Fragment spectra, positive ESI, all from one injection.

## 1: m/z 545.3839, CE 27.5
55.055 / 389 C4H7+
67.055 / 794 C5H7+
69.071 / 207 C5H9+
79.055 / 506 C6H7+
81.034 / 275 C5H5O+
81.071 / 750 C6H9+
91.055 / 435 C7H7+
93.071 / 451 C7H9+
95.050 / 212 C6H7O+
95.086 / 440 C7H11+
97.102 / 224 C7H13+
105.070 / 381 C8H9+
107.086 / 301 C8H11+
109.102 / 295 C8H13+
119.086 / 300 C9H11+
125.096 / 212 C8H13O+
131.086 / 289 C10H11+
133.102 / 235 C10H13+
267.159 / 235 C15H23O4+
301.252 / 217 C21H33O+
527.374 / 633 C33H51O5+
545.384 / 1000 precursor
The ion is C33H53O6+. Estimated probability 0.94.

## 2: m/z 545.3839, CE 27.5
55.055 / 317 C4H7+
67.055 / 555 C5H7+
69.071 / 179 C5H9+
79.055 / 428 C6H7+
81.034 / 235 C5H5O+
81.071 / 615 C6H9+
91.055 / 332 C7H7+
93.071 / 348 C7H9+
95.086 / 348 C7H11+
97.102 / 204 C7H13+
105.070 / 290 C8H9+
107.086 / 288 C8H11+
109.102 / 259 C8H13+
119.086 / 242 C9H11+
131.086 / 232 C10H11+
133.101 / 219 C10H13+
145.101 / 226 C11H13+
267.160 / 243 C15H23O4+
301.252 / 183 C21H33O+
453.337 / 180 C30H45O3+
527.374 / 577 C33H51O5+
545.384 / 1000 precursor
The ion is C33H53O6+. Estimated probability 0.94.

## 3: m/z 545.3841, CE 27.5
55.055 / 372 C4H7+
67.055 / 815 C5H7+
79.055 / 777 C6H7+
81.034 / 544 C5H5O+
81.071 / 754 C6H9+
83.086 / 286 C6H11+
85.029 / 243 C4H5O2+
91.055 / 651 C7H7+
93.070 / 745 C7H9+
95.050 / 275 C6H7O+
95.086 / 437 C7H11+
105.070 / 457 C8H9+
107.086 / 374 C8H11+
109.102 / 194 C8H13+
119.086 / 371 C9H11+
121.101 / 335 C9H13+
131.086 / 279 C10H11+
133.101 / 243 C10H13+
193.123 / 501 C12H17O2+
211.133 / 459 C12H19O3+
527.374 / 251 C33H51O5+
545.384 / 1000 precursor
The ion is C33H53O6+. Estimated probability 0.94.

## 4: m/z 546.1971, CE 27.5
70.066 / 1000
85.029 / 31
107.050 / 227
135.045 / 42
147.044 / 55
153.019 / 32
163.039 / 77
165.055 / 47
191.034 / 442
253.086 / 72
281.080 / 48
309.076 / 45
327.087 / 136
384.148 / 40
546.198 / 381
No confident match or formula.

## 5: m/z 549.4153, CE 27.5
55.055 / 408 C4H7+
67.055 / 455 C5H7+
69.071 / 388 C5H9+
79.055 / 241 C6H7+
81.034 / 445 C5H5O+
81.071 / 517 C6H9+
83.086 / 372 C6H11+
85.029 / 233 C4H5O2+
91.055 / 244 C7H7+
93.070 / 225 C7H9+
95.050 / 187 C6H7O+
95.086 / 375 C7H11+
97.102 / 158 C7H13+
105.070 / 144 C8H9+
109.102 / 169 C8H13+
119.086 / 128 C9H11+
121.102 / 157 C9H13+
147.117 / 120 C11H15+
175.112 / 127 C12H15O+
193.123 / 459 C12H17O2+
211.133 / 483 C12H19O3+
549.415 / 1000 precursor
The ion is C33H57O6+. Class: Glycerolipids. Estimated probability 0.98.

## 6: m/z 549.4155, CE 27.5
55.055 / 735 C4H7+
67.055 / 794 C5H7+
69.071 / 662 C5H9+
79.055 / 553 C6H7+
81.034 / 716 C5H5O+
81.071 / 839 C6H9+
83.086 / 621 C6H11+
91.055 / 350 C7H7+
93.071 / 538 C7H9+
95.050 / 547 C6H7O+
95.086 / 691 C7H11+
105.070 / 342 C8H9+
107.086 / 314 C8H11+
109.102 / 352 C8H13+
119.086 / 336 C9H11+
121.102 / 315 C9H13+
193.122 / 401 C12H17O2+
267.160 / 322 C15H23O4+
339.291 / 320 C21H39O3+
457.369 / 873 C30H49O3+
531.405 / 1000 C33H55O5+
549.415 / 999 precursor
The ion is C33H57O6+. Class: Glycerolipids. Estimated probability 0.98.

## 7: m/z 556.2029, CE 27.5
79.055 / 53 C6H7+
107.050 / 1000 C7H7O+
151.039 / 152 C8H7O3+
227.070 / 59 C14H11O3+
245.082 / 33
Ion C25H34NO13+, likely [M+NH4]+ of C25H30O13; structure open. Estimated probability 0.98.

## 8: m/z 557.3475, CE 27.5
55.055 / 292 C4H7+
67.055 / 388 C5H7+
69.071 / 212 C5H9+
79.055 / 336 C6H7+
81.034 / 537 C5H5O+
81.071 / 269 C6H9+
83.086 / 187 C6H11+
91.055 / 343 C7H7+
93.070 / 307 C7H9+
95.050 / 219 C6H7O+
95.086 / 178 C7H11+
97.102 / 142 C7H13+
105.070 / 285 C8H9+
107.050 / 141 C7H7O+
107.086 / 188 C8H11+
117.070 / 129 C9H9+
119.086 / 227 C9H11+
131.086 / 150 C10H11+
273.186 / 129 C18H25O2+
291.196 / 511 C18H27O3+
539.337 / 175 C33H47O6+
557.348 / 1000 precursor
The ion is C33H49O7+. Estimated probability 0.93.

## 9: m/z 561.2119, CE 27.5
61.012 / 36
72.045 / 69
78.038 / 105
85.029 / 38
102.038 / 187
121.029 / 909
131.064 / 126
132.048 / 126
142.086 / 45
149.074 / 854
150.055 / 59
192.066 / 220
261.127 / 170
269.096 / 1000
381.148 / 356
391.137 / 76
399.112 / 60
No annotation.

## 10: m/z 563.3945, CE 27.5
55.055 / 356 C4H7+
67.055 / 1000 C5H7+
69.071 / 215 C5H9+
79.055 / 581 C6H7+
81.034 / 317 C5H5O+
81.071 / 994 C6H9+
83.086 / 262 C6H11+
91.055 / 492 C7H7+
93.071 / 671 C7H9+
95.086 / 603 C7H11+
105.070 / 555 C8H9+
107.086 / 468 C8H11+
109.101 / 304 C8H13+
119.086 / 444 C9H11+
121.102 / 316 C9H13+
131.086 / 295 C10H11+
133.101 / 331 C10H13+
145.101 / 214 C11H13+
211.132 / 251 C12H19O3+
527.373 / 259 C33H51O5+
545.384 / 666 C33H53O6+
563.395 / 270 precursor
The ion is C33H55O7+. Estimated probability 0.96.

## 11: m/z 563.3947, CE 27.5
55.055 / 395 C4H7+
67.055 / 1000 C5H7+
79.055 / 550 C6H7+
81.034 / 289 C5H5O+
81.071 / 927 C6H9+
83.086 / 283 C6H11+
91.055 / 541 C7H7+
93.071 / 647 C7H9+
95.086 / 683 C7H11+
105.070 / 462 C8H9+
107.086 / 416 C8H11+
109.102 / 422 C8H13+
119.086 / 354 C9H11+
121.102 / 322 C9H13+
131.086 / 287 C10H11+
133.101 / 339 C10H13+
145.101 / 242 C11H13+
193.122 / 235 C12H17O2+
211.133 / 340 C12H19O3+
527.374 / 311 C33H51O5+
545.384 / 651 C33H53O6+
563.394 / 310 precursor
The ion is C33H55O7+. Estimated probability 0.96.

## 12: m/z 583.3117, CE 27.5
55.055 / 270 C4H7+
67.055 / 970 C5H7+
69.034 / 176 C4H5O+
79.055 / 210 C6H7+
81.034 / 1000 C5H5O+
81.071 / 337 C6H9+
83.050 / 211 C5H7O+
83.086 / 208 C6H11+
85.029 / 195 C4H5O2+
91.055 / 324 C7H7+
93.071 / 202 C7H9+
95.050 / 257 C6H7O+
105.070 / 187 C8H9+
109.029 / 163 C6H5O2+
109.102 / 566 C8H13+
111.045 / 174 C6H7O2+
119.086 / 212 C9H11+
173.117 / 158 C9H17O3+
193.122 / 319 C12H17O2+
211.133 / 484 C12H19O3+
439.269 / 147 C24H39O7+
583.311 / 887 precursor
The ion is C30H47O11+. Estimated probability 0.99.

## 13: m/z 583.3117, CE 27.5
55.055 / 346 C4H7+
67.055 / 889 C5H7+
69.034 / 222 C4H5O+
79.055 / 244 C6H7+
81.034 / 1000 C5H5O+
81.071 / 342 C6H9+
83.050 / 250 C5H7O+
83.086 / 230 C6H11+
85.029 / 231 C4H5O2+
91.055 / 377 C7H7+
93.071 / 189 C7H9+
95.050 / 274 C6H7O+
97.029 / 204 C5H5O2+
105.070 / 175 C8H9+
109.029 / 148 C6H5O2+
109.102 / 580 C8H13+
111.044 / 170 C6H7O2+
119.086 / 183 C9H11+
127.039 / 137 C6H7O3+
173.118 / 175 C9H17O3+
193.123 / 350 C12H17O2+
211.133 / 496 C12H19O3+
The ion is C30H47O11+. Estimated probability 0.99.

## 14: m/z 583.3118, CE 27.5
55.055 / 273 C4H7+
67.055 / 1000 C5H7+
69.034 / 189 C4H5O+
79.055 / 233 C6H7+
81.034 / 901 C5H5O+
81.071 / 317 C6H9+
83.050 / 185 C5H7O+
83.086 / 195 C6H11+
85.029 / 194 C4H5O2+
91.055 / 296 C7H7+
93.071 / 162 C7H9+
95.050 / 211 C6H7O+
97.029 / 156 C5H5O2+
105.070 / 171 C8H9+
109.029 / 151 C6H5O2+
109.102 / 584 C8H13+
111.044 / 138 C6H7O2+
119.086 / 190 C9H11+
173.118 / 165 C9H17O3+
193.123 / 294 C12H17O2+
211.133 / 368 C12H19O3+
583.312 / 776 precursor
The ion is C30H47O11+. Estimated probability 0.99.

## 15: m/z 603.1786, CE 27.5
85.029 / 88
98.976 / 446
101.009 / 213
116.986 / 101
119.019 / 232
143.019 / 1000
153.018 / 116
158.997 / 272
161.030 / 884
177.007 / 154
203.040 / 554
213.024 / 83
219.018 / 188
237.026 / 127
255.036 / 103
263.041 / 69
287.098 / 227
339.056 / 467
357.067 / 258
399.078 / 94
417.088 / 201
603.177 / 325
Unknown.

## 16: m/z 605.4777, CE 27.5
55.055 / 299 C4H7+
57.071 / 515 C4H9+
67.055 / 782 C5H7+
69.071 / 312 C5H9+
71.086 / 329 C5H11+
79.055 / 486 C6H7+
81.071 / 1000 C6H9+
83.086 / 225 C6H11+
91.055 / 404 C7H7+
93.071 / 345 C7H9+
95.086 / 575 C7H11+
105.070 / 442 C8H9+
107.086 / 340 C8H11+
109.102 / 262 C8H13+
119.086 / 314 C9H11+
133.101 / 238 C10H13+
147.117 / 232 C11H15+
149.096 / 253 C10H13O+
275.201 / 856 C18H27O2+
313.274 / 520 C19H37O3+
349.238 / 351 C21H33O4+
587.469 / 327 C37H63O5+
The ion is C37H65O6+. Estimated probability 0.94.

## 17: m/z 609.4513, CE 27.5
55.055 / 293 C4H7+
67.055 / 687 C5H7+
69.071 / 284 C5H9+
79.055 / 679 C6H7+
81.071 / 761 C6H9+
91.055 / 640 C7H7+
93.070 / 633 C7H9+
95.086 / 523 C7H11+
105.070 / 588 C8H9+
107.086 / 358 C8H11+
109.102 / 158 C8H13+
117.070 / 219 C9H9+
119.086 / 383 C9H11+
121.101 / 253 C9H13+
131.086 / 307 C10H11+
133.101 / 349 C10H13+
145.101 / 316 C11H13+
147.117 / 195 C11H15+
159.117 / 218 C12H15+
257.190 / 182 C18H25O+
275.201 / 603 C18H27O2+
609.452 / 1000 precursor
The ion is C39H61O5+. Estimated probability 0.93.

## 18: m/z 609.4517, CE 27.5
55.055 / 147 C4H7+
67.055 / 265 C5H7+
69.071 / 143 C5H9+
79.055 / 203 C6H7+
81.071 / 265 C6H9+
91.055 / 169 C7H7+
93.070 / 192 C7H9+
95.086 / 220 C7H11+
105.070 / 168 C8H9+
119.086 / 144 C9H11+
131.086 / 156 C10H11+
143.086 / 154 C11H11+
145.101 / 163 C11H13+
155.086 / 145 C12H11+
157.101 / 149 C12H13+
169.101 / 160 C13H13+
171.117 / 133 C13H15+
183.117 / 162 C14H15+
197.133 / 131 C15H17+
517.405 / 139 C36H53O2+
591.441 / 141 C39H59O4+
609.452 / 1000 precursor
The ion is C39H61O5+. Estimated probability 0.95.

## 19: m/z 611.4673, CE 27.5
55.055 / 150 C4H7+
67.055 / 435 C5H7+
69.071 / 175 C5H9+
79.055 / 362 C6H7+
81.071 / 470 C6H9+
91.055 / 314 C7H7+
93.071 / 354 C7H9+
95.086 / 370 C7H11+
105.070 / 320 C8H9+
107.086 / 220 C8H11+
117.070 / 154 C9H9+
119.086 / 312 C9H11+
121.101 / 166 C9H13+
131.086 / 237 C10H11+
133.101 / 213 C10H13+
145.101 / 222 C11H13+
147.117 / 164 C11H15+
157.101 / 132 C12H13+
159.117 / 154 C12H15+
171.117 / 140 C13H15+
259.206 / 151 C18H27O+
611.468 / 1000 precursor
The ion is C39H63O5+. Estimated probability 0.99.

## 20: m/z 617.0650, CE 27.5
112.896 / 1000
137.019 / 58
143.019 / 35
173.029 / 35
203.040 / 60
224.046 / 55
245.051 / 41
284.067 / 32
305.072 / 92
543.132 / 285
No confident match or formula.

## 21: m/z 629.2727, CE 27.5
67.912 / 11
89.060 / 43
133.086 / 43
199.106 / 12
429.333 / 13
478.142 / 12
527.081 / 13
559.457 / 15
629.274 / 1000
Not annotated.

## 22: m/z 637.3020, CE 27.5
419.224 / 20 C28H27N4+
430.175 / 26
431.179 / 30 C34H23+
443.182 / 28
444.192 / 25 C26H26N3O4+
445.201 / 105 C28H29O5+
446.213 / 29 C31H28NO2+
458.210 / 91
459.218 / 76
460.226 / 66
461.194 / 50 C26H27N3O5+•
475.211 / 22
477.232 / 25 C35H29N2+
517.228 / 20
518.231 / 54 C32H30N4O3+•
533.258 / 36 C35H35NO4+•
535.236 / 19 C32H31N4O4+
545.255 / 26 C34H33N4O3+
546.264 / 21 C36H36NO4+
577.281 / 28 C35H37N4O4+
605.276 / 135 C36H37N4O5+
637.302 / 1000 precursor
Ion C37H41N4O6+, likely [M+H]+ of C37H40N4O6; structure open. Class: Tetrapyrroles and derivatives. Estimated probability 0.91.
Ranked candidates for C37H40N4O6 [M+H]+: C=CC1=C(C)C2=CC3=NC(=C(CC(=O)OC)C4=NC(=CC5=NC(=CC1=N2)C(C)=C5CC)C(C)=C4C(=O)OC)C(CCC(=O)OC)C3C (17%); C=Cc1c2[nH]c(c1C)C=C1NC(=C3c4[nH]c(c(C)c4C(=O)C3C(=O)OC)C=c3[nH]c(c(C=O)c3CC)=C2)C(CCC(=O)OCC)C1C (9%); something else (74%)

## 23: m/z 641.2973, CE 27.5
67.055 / 105 C5H7+
79.055 / 91 C6H7+
81.071 / 91 C6H9+
91.055 / 93 C7H7+
93.070 / 83 C7H9+
95.086 / 61 C7H11+
105.070 / 84 C8H9+
107.086 / 54 C8H11+
119.086 / 65 C9H11+
275.201 / 74 C18H27O2+
433.240 / 58 C29H29N4+
475.213 / 55
477.229 / 166
487.251 / 62
545.255 / 90
547.271 / 176
549.250 / 152 C33H33N4O4+
550.257 / 195 C30H36N3O7+
579.297 / 99 C35H39N4O4+
591.260 / 166 C35H35N4O5+
605.277 / 238 C36H37N4O5+
623.287 / 1000 C36H39N4O6+
Ion C36H41N4O7+, likely [M+H]+ of C36H40N4O7; structure open. Class: Tetrapyrroles and derivatives. Estimated probability 0.98.

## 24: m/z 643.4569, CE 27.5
55.055 / 427 C4H7+
67.055 / 961 C5H7+
69.071 / 394 C5H9+
79.055 / 689 C6H7+
81.071 / 1000 C6H9+
83.086 / 232 C6H11+
91.055 / 623 C7H7+
93.071 / 680 C7H9+
95.086 / 580 C7H11+
105.070 / 465 C8H9+
107.086 / 444 C8H11+
109.102 / 304 C8H13+
119.086 / 368 C9H11+
121.102 / 291 C9H13+
131.086 / 326 C10H11+
133.101 / 322 C10H13+
145.101 / 263 C11H13+
291.196 / 718 C18H27O3+
293.211 / 250 C18H29O3+
335.259 / 262 C21H35O3+
625.447 / 555 C39H61O6+
643.457 / 345 precursor
The ion is C39H63O7+. Estimated probability 0.97.

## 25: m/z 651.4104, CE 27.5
55.055 / 418 C4H7+
67.055 / 1000 C5H7+
69.034 / 248 C4H5O+
69.071 / 184 C5H9+
79.055 / 421 C6H7+
81.034 / 694 C5H5O+
81.071 / 683 C6H9+
83.050 / 322 C5H7O+
91.055 / 272 C7H7+
93.071 / 353 C7H9+
95.086 / 468 C7H11+
97.029 / 228 C5H5O2+
105.070 / 219 C8H9+
107.086 / 254 C8H11+
109.102 / 627 C8H13+
119.086 / 209 C9H11+
129.055 / 204 C6H9O3+
189.113 / 187 C9H17O4+
227.127 / 195 C12H19O4+
229.144 / 204 C12H21O4+
337.274 / 214 C21H37O3+
651.409 / 184 precursor
The ion is C36H59O10+. Estimated probability 0.99.

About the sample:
Source given for the study: Toxicodendron succedaneum
Instrument: Q Exactive
Dataset: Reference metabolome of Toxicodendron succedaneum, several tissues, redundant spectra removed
